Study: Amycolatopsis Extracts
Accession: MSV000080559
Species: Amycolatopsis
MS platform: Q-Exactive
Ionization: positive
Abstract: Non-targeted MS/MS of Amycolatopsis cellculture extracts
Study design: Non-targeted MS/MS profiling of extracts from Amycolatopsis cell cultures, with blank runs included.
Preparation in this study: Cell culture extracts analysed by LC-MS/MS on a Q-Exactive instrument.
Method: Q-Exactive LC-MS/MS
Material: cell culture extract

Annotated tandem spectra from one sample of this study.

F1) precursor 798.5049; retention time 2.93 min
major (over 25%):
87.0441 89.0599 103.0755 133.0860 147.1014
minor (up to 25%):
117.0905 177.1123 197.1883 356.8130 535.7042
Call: C35H76NO18+; most likely C35H72O18 as [M+NH4]+. No structure assigned.
Peak formulas, by exact mass: 87.0441 C4H7O2+; 89.0599 C4H9O2+; 103.0755 C5H11O2+; 117.0905 C6H13O2+; 133.0860 C6H13O3+; 147.1014 C7H15O3+; 177.1123 C8H17O4+
Chance of each structure for C35H72O18 [M+NH4]+: COCCOCCOCCOCCOCCOCCOCCOCCOCCOCCOCCOCCOCCOCCOCCOCCOCCO, p=0.45; COCCOCCOCCOCCOCC(COCCOCCOCCOCCOC)(COCCOCCOCCOCCOC)COCC(O)CO, p=0.04; something else, p=0.51

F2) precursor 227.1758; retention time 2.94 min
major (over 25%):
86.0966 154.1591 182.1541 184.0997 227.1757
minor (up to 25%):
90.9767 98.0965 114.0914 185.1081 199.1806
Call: C12H23N2O2+; most likely C12H22N2O2 as [M+H]+. No structure assigned.
Peak formulas, by exact mass: 86.0966 C5H12N+; 114.0914 C6H12NO+; 154.1591 C10H20N+ (C2H3NO2 lost); 182.1541 C11H20NO+ (CH3NO lost); 199.1806 C11H23N2O+ (CO lost); 227.1757 C12H23N2O2+ precursor
Chance of each structure: Cyclo(L-leucyl-leucyl), CC(C)CC1NC(=O)C(CC(C)C)NC1=O as [M+H]+, p=0.45; Cyclo-(Leu-Ile), CCC(C)C1N=C(O)C(CC(C)C)N=C1O as [M+H]+, p=0.08; cyclo(L-isoleucyl-isoleucyl), CCC(C)C1NC(=O)C(C(C)CC)NC1=O as [M+H]+, p=0.05; Leucylleucine, CC(C)CC(N)C(=O)NC(CC(C)C)C(=O)O as [M+H-H2O]+, p=0.04; something else, p=0.38

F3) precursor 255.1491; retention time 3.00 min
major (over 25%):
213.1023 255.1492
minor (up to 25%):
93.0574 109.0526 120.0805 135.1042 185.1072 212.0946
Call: Ion formula C16H19N2O+; adduct and structure open.
Peak formulas, by exact mass: 212.0946 C13H12N2O+•; 213.1023 C13H13N2O+ (C3H6 lost); 255.1492 C16H19N2O+ precursor

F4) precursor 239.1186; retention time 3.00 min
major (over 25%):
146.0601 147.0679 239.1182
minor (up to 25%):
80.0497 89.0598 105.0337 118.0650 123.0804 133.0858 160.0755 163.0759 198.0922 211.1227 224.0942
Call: C15H15N2O+; most likely C15H14N2O as [M+H]+. No structure assigned.
Peak formulas, by exact mass: 80.0497 C5H6N+; 105.0337 C7H5O+; 118.0650 C8H8N+; 123.0804 C8H11O+; 146.0601 C9H8NO+ (C6H7N lost); 147.0679 C9H9NO+•; 160.0755 C10H10NO+ (C5H5N lost); 198.0922 C13H12NO+ (C2H3N lost); 211.1227 C14H15N2+ (CO lost); 224.0942 C14H12N2O+•; 239.1182 C15H15N2O+ precursor
Chance of each structure for C15H14N2O [M+H]+: 1-methyl-3-(pyridin-4-ylmethyl)-3H-indol-2-one, CN1C(=O)C(Cc2ccncc2)c2ccccc21, p=0.10; 1-methyl-3-(pyridin-3-ylmethyl)-3H-indol-2-one, CN1C(=O)C(Cc2cccnc2)c2ccccc21, p=0.03; something else, p=0.87

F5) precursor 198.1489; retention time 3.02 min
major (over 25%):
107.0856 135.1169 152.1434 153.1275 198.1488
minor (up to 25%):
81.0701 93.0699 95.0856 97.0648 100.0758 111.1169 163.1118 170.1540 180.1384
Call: Ion formula C11H20NO2+; adduct and structure open.
Peak formulas, by exact mass: 81.0701 C6H9+; 93.0699 C7H9+; 95.0856 C7H11+; 97.0648 C6H9O+; 100.0758 C5H10NO+ (C6H10O lost); 107.0856 C8H11+ (C3H9NO2 lost); 111.1169 C8H15+ (C3H5NO2 lost); 135.1169 C10H15+ (CH5NO2 lost); 152.1434 C10H18N+ (CH2O2 lost); 153.1275 C10H17O+ (CH3NO lost); 163.1118 C11H15O+ (H2O + NH3 lost); 170.1540 C10H20NO+ (CO lost); 180.1384 C11H18NO+ (H2O lost); 198.1488 C11H20NO2+ precursor

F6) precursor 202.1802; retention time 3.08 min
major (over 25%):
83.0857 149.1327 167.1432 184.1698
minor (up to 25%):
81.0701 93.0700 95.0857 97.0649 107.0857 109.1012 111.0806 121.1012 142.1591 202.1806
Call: Ion formula C11H24NO2+; adduct and structure open.
Peak formulas, by exact mass: 81.0701 C6H9+; 83.0857 C6H11+; 93.0700 C7H9+; 95.0857 C7H11+; 97.0649 C6H9O+; 107.0857 C8H11+ (C3H13NO2 lost); 109.1012 C8H13+ (C3H11NO2 lost); 111.0806 C7H11O+ (C4H13NO lost); 121.1012 C9H13+ (C2H11NO2 lost); 142.1591 C9H20N+ (C2H4O2 lost); 149.1327 C11H17+ (2 H2O + NH3 lost); 167.1432 C11H19O+ (H2O + NH3 lost); 184.1698 C11H22NO+ (H2O lost); 202.1806 C11H24NO2+ precursor

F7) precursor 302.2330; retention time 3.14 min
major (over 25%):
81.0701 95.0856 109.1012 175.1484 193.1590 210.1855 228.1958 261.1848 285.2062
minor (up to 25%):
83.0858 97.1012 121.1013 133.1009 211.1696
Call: Ion formula C16H32NO4+; adduct and structure open.
Peak formulas, by exact mass: 81.0701 C6H9+; 83.0858 C6H11+; 95.0856 C7H11+; 97.1012 C7H13+; 109.1012 C8H13+; 121.1013 C9H13+; 133.1009 C10H13+; 175.1484 C13H19+; 193.1590 C13H21O+; 210.1855 C13H24NO+ (C3H8O3 lost); 211.1696 C13H23O2+ (C3H9NO2 lost); 228.1958 C13H26NO2+ (C3H6O2 lost); 285.2062 C16H29O4+ (NH3 lost)

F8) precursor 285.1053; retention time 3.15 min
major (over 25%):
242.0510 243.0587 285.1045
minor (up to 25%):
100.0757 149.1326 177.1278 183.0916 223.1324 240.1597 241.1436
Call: Ion formula probably C16H17N2OS+.
Peak formulas, by exact mass: 183.0916 C12H11N2+; 242.0510 C13H10N2OS+•; 243.0587 C13H11N2OS+ (C3H6 lost); 285.1045 C16H17N2OS+ precursor

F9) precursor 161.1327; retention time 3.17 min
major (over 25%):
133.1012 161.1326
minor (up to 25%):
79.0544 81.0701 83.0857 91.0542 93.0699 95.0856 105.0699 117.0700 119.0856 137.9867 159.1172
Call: Ion formula C12H17+; adduct and structure open.
Peak formulas, by exact mass: 79.0544 C6H7+ (C6H10 lost); 81.0701 C6H9+ (C6H8 lost); 91.0542 C7H7+ (C5H10 lost); 93.0699 C7H9+ (C5H8 lost); 95.0856 C7H11+ (C5H6 lost); 105.0699 C8H9+ (C4H8 lost); 117.0700 C9H9+ (C3H8 lost); 119.0856 C9H11+ (C3H6 lost); 133.1012 C10H13+ (C2H4 lost); 161.1326 C12H17+ precursor

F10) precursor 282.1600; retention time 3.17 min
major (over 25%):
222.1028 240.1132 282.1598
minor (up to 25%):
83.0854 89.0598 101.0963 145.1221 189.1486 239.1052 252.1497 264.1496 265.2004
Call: C17H20N3O+; most likely C17H19N3O as [M+H]+. No structure assigned.
Peak formulas, by exact mass: 101.0963 C6H13O+; 222.1028 C14H12N3+ (C3H8O lost); 240.1132 C14H14N3O+ (C3H6 lost); 252.1497 C16H18N3+ (CH2O lost); 264.1496 C17H18N3+ (H2O lost); 282.1598 C17H20N3O+ precursor

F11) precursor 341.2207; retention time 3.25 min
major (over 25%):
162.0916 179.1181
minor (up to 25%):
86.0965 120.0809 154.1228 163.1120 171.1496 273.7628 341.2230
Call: C21H29N2O2+; most likely C21H28N2O2 as [M+H]+. No structure assigned.
Peak formulas, by exact mass: 120.0809 C8H10N+; 154.1228 C9H16NO+; 162.0916 C10H12NO+; 163.1120 C11H15O+; 171.1496 C9H19N2O+; 179.1181 C10H15N2O+; 341.2230 C21H29N2O2+ precursor

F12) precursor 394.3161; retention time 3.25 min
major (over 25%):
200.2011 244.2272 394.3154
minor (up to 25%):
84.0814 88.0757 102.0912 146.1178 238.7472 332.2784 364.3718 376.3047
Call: C20H44NO6+; most likely C20H43NO6 as [M+H]+. No structure assigned.
Peak formulas, by exact mass: 88.0757 C4H10NO+; 102.0912 C5H12NO+; 146.1178 C7H16NO2+; 200.2011 C12H26NO+; 244.2272 C14H30NO2+; 332.2784 C18H38NO4+ (C2H6O2 lost); 376.3047 C20H42NO5+ (H2O lost); 394.3154 C20H44NO6+ precursor

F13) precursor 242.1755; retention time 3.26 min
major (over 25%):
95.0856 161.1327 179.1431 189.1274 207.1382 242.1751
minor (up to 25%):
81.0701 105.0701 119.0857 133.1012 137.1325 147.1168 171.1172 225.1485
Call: Ion formula C13H24NO3+; adduct and structure open.
Peak formulas, by exact mass: 81.0701 C6H9+; 95.0856 C7H11+; 105.0701 C8H9+; 119.0857 C9H11+; 133.1012 C10H13+; 137.1325 C10H17+; 147.1168 C11H15+ (C2H9NO3 lost); 161.1327 C12H17+ (CH7NO3 lost); 171.1172 C13H15+ (H9NO3 lost); 179.1431 C12H19O+ (CH5NO2 lost); 189.1274 C13H17O+ (2 H2O + NH3 lost); 207.1382 C13H19O2+ (H2O + NH3 lost); 225.1485 C13H21O3+ (NH3 lost); 242.1751 C13H24NO3+ precursor

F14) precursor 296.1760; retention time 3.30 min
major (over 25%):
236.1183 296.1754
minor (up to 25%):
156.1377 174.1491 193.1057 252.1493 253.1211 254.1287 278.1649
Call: C18H22N3O+; most likely C18H21N3O as [M+H]+. No structure assigned.
Peak formulas, by exact mass: 236.1183 C15H14N3+ (C3H8O lost); 252.1493 C16H18N3+ (C2H4O lost); 254.1287 C15H16N3O+ (C3H6 lost); 278.1649 C18H20N3+ (H2O lost); 296.1754 C18H22N3O+ precursor

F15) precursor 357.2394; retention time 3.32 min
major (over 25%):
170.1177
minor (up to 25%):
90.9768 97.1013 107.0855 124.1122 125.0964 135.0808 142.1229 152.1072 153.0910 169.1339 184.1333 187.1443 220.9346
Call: C18H33N2O5+; most likely C18H32N2O5 as [M+H]+. No structure assigned.
Peak formulas, by exact mass: 97.1013 C7H13+; 107.0855 C8H11+; 124.1122 C8H14N+; 125.0964 C8H13O+; 135.0808 C9H11O+; 142.1229 C8H16NO+; 152.1072 C9H14NO+; 153.0910 C9H13O2+; 169.1339 C9H17N2O+; 170.1177 C9H16NO2+; 184.1333 C10H18NO2+; 187.1443 C9H19N2O2+
Chance of each structure for C18H32N2O5 [M+H]+: NC(=O)CCCCCCCC(=O)NC(=O)CCCCCCCC(=O)O (in silico), p=0.19; something else, p=0.81

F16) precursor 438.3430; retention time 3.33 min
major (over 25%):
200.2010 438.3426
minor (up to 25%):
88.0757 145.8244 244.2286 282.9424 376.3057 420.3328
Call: Best formula C22H47NO7 as [M+H]+; not identified further.
Peak formulas, by exact mass: 88.0757 C4H10NO+; 200.2010 C12H26NO+; 376.3057 C20H42NO5+ (C2H6O2 lost); 420.3328 C22H46NO6+ (H2O lost); 438.3426 C22H48NO7+ precursor

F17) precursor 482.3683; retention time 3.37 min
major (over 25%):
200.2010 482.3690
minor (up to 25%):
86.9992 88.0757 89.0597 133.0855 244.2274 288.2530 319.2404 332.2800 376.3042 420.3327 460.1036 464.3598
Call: Ion formula probably C24H52NO8+.
Peak formulas, by exact mass: 88.0757 C4H10NO+; 89.0597 C4H9O2+; 133.0855 C6H13O3+; 200.2010 C12H26NO+; 244.2274 C14H30NO2+; 288.2530 C16H34NO3+; 332.2800 C18H38NO4+; 420.3327 C22H46NO6+ (C2H6O2 lost); 464.3598 C24H50NO7+ (H2O lost); 482.3690 C24H52NO8+ precursor

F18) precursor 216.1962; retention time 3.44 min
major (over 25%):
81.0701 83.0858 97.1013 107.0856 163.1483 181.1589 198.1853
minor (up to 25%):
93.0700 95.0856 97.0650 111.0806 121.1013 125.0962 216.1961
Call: Ion formula C12H26NO2+; adduct and structure open.
Peak formulas, by exact mass: 81.0701 C6H9+; 83.0858 C6H11+; 93.0700 C7H9+; 95.0856 C7H11+; 97.0650 C6H9O+; 97.1013 C7H13+; 107.0856 C8H11+; 111.0806 C7H11O+; 121.1013 C9H13+ (C3H13NO2 lost); 163.1483 C12H19+ (2 H2O + NH3 lost); 181.1589 C12H21O+ (H2O + NH3 lost); 198.1853 C12H24NO+ (H2O lost); 216.1961 C12H26NO2+ precursor

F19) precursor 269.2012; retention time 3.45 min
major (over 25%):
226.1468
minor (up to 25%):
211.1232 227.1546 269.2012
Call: C18H25N2+; most likely C18H24N2 as [M+H]+. No structure assigned.
Peak formulas, by exact mass: 211.1232 C14H15N2+ (C4H10 lost); 226.1468 C15H18N2+•; 269.2012 C18H25N2+ precursor
Chance of each structure for C18H24N2 [M+H]+: 4-N-phenyl-1-N,4-N-di(propan-2-yl)benzene-1,4-diamine, CC(C)Nc1ccc(N(c2ccccc2)C(C)C)cc1, p=0.20; N-propan-2-yl-4-[4-(propan-2-ylamino)phenyl]aniline, CC(C)Nc1ccc(-c2ccc(NC(C)C)cc2)cc1, p=0.03; something else, p=0.77

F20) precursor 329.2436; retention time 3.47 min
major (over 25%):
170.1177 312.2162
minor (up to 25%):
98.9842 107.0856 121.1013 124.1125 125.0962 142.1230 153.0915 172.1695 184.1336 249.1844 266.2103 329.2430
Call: Ion formula C17H33N2O4+; adduct and structure open.
Peak formulas, by exact mass: 107.0856 C8H11+; 121.1013 C9H13+; 124.1125 C8H14N+; 125.0962 C8H13O+; 142.1230 C8H16NO+; 153.0915 C9H13O2+; 170.1177 C9H16NO2+; 172.1695 C10H22NO+; 184.1336 C10H18NO2+; 249.1844 C16H25O2+ (CH8N2O2 lost); 312.2162 C17H30NO4+ (NH3 lost); 329.2430 C17H33N2O4+ precursor

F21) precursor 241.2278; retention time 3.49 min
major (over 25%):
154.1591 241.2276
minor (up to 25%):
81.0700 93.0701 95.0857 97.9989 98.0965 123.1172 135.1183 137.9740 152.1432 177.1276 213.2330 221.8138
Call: C14H29N2O+; most likely C14H28N2O as [M+H]+. No structure assigned.
Peak formulas, by exact mass: 98.0965 C6H12N+; 152.1432 C10H18N+ (C4H11NO lost); 154.1591 C10H20N+ (C4H9NO lost); 241.2276 C14H29N2O+ precursor
Chance of each structure for C14H28N2O [M+H]+: 4-[(1-butylpiperidin-4-yl)methyl]morpholine, CCCCN1CCC(CN2CCOCC2)CC1, p=0.08; 4-[[1-(2-methylpropyl)piperidin-4-yl]methyl]morpholine, CC(C)CN1CCC(CN2CCOCC2)CC1, p=0.04; something else, p=0.88

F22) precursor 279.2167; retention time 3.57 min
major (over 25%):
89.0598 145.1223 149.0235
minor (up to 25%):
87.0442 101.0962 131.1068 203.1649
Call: C14H31O5+; most likely C14H30O5 as [M+H]+. No structure assigned.
Peak formulas, by exact mass: 87.0442 C4H7O2+; 89.0598 C4H9O2+; 101.0962 C6H13O+; 131.1068 C7H15O2+; 145.1223 C8H17O2+; 203.1649 C11H23O3+ (C3H8O2 lost)
Chance of each structure for C14H30O5 [M+H]+: CCCCOCCOCCOCC(C)OCC(C)O (in silico), p=0.10; CCCCOCCOCCOCCCOCCCO (in silico), p=0.04; something else, p=0.86

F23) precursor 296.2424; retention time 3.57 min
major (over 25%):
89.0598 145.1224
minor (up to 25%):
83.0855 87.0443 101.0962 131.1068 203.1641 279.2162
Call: C14H34NO5+; most likely C14H30O5 as [M+NH4]+. No structure assigned.
Peak formulas, by exact mass: 87.0443 C4H7O2+; 89.0598 C4H9O2+; 101.0962 C6H13O+; 131.1068 C7H15O2+; 145.1224 C8H17O2+; 203.1641 C11H23O3+ (C3H11NO2 lost); 279.2162 C14H31O5+ (NH3 lost)

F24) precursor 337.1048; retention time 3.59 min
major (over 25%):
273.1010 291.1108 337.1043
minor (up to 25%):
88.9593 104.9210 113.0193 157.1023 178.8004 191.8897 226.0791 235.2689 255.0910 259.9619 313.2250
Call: Unassigned.

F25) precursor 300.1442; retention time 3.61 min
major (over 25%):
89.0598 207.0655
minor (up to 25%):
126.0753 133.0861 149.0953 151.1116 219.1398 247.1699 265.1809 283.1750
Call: Ion formula C14H22NO6+; adduct and structure open.
Peak formulas, by exact mass: 89.0598 C4H9O2+; 133.0861 C6H13O3+; 149.0953 C10H13O+; 151.1116 C10H15O+; 207.0655 C11H11O4+ (C3H11NO2 lost)
Chance of each structure for C14H18O6 [M+NH4]+: Bis(2-methoxyethyl) phthalate, COCCOC(=O)c1ccccc1C(=O)OCCOC, p=0.29; something else, p=0.71

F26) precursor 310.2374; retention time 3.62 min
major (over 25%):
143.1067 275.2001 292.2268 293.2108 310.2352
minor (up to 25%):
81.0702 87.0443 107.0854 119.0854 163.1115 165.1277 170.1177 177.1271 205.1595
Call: Unknown.

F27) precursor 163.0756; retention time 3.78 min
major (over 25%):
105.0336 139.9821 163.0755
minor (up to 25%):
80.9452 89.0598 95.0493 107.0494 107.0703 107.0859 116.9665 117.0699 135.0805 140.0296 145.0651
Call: Ion formula C10H11O2+; adduct and structure open.
Peak formulas, by exact mass: 105.0336 C7H5O+ (C3H6O lost); 145.0651 C10H9O+ (H2O lost); 163.0755 C10H11O2+ precursor
Chance of each structure for C10H10O2 [M+H]+: Allyl benzoate, C=CCOC(=O)c1ccccc1, p=0.48; Benzoylacetone, CC(=O)CC(=O)c1ccccc1, p=0.17; something else, p=0.35

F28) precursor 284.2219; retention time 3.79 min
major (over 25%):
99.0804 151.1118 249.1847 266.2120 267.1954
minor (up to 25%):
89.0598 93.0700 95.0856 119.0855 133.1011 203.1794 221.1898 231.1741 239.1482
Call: Ion formula C16H30NO3+; adduct and structure open.
Peak formulas, by exact mass: 93.0700 C7H9+; 95.0856 C7H11+; 99.0804 C6H11O+; 119.0855 C9H11+; 133.1011 C10H13+; 151.1118 C10H15O+; 203.1794 C15H23+ (CH7NO3 lost); 221.1898 C15H25O+ (CH5NO2 lost); 231.1741 C16H23O+ (2 H2O + NH3 lost); 249.1847 C16H25O2+ (H2O + NH3 lost); 266.2120 C16H28NO2+ (H2O lost); 267.1954 C16H27O3+ (NH3 lost)

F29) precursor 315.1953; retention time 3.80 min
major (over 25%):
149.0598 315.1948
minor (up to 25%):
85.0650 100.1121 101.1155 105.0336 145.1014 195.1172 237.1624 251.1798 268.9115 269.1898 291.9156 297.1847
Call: Ion formula C20H27O3+; adduct and structure open.
Peak formulas, by exact mass: 105.0336 C7H5O+; 145.1014 C11H13+; 149.0598 C9H9O2+; 251.1798 C19H23+ (CH2O2 + H2O lost); 269.1898 C19H25O+ (CH2O2 lost); 297.1847 C20H25O2+ (H2O lost); 315.1948 C20H27O3+ precursor

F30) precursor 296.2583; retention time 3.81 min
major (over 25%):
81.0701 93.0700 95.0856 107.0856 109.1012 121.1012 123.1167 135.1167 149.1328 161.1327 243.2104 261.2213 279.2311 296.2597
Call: Ion formula C18H34NO2+; adduct and structure open.
Peak formulas, by exact mass: 81.0701 C6H9+; 93.0700 C7H9+; 95.0856 C7H11+; 107.0856 C8H11+; 109.1012 C8H13+; 121.1012 C9H13+; 123.1167 C9H15+; 135.1167 C10H15+; 149.1328 C11H17+; 161.1327 C12H17+; 243.2104 C18H27+ (2 H2O + NH3 lost); 261.2213 C18H29O+ (H2O + NH3 lost); 279.2311 C18H31O2+ (NH3 lost); 296.2597 C18H34NO2+ precursor
